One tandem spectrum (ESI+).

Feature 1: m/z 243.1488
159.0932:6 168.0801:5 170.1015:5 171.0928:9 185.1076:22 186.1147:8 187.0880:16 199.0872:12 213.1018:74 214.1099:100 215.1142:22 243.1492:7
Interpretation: Ion C15H19N2O+, likely [M+H]+ of C15H18N2O; structure open. Confidence 0.93. Eluted at 8.8 min.
Peak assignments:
- 159.0932 = C10H11N2+ loss of C5H8O
- 168.0801 = C12H10N+ loss of C3H9NO
- 171.0928 = C11H11N2+ loss of C4H8O
- 185.1076 = C12H13N2+ loss of C3H6O
- 187.0880 = C11H11N2O+ loss of C4H8
- 199.0872 = C12H11N2O+ loss of C3H8
- 213.1018 = C13H13N2O+ loss of C2H6
- 243.1492 = precursor

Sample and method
Species: Streptomyces
Instrument: Bruker maXis ESI Quadrupole TOF
Preparation in this study: Strains grown on YPM agar up to 14 days; agar cores extracted with MeOH, SPE (Evolute ABN), C18 UPLC with water/MeOH 0.1% formic acid gradient, Bruker maXis Q-TOF positive ESI, m/z 150-1550.
Sample metadata: extract: methanol, solid phase extraction; material: agar culture extract; medium: YPM agar
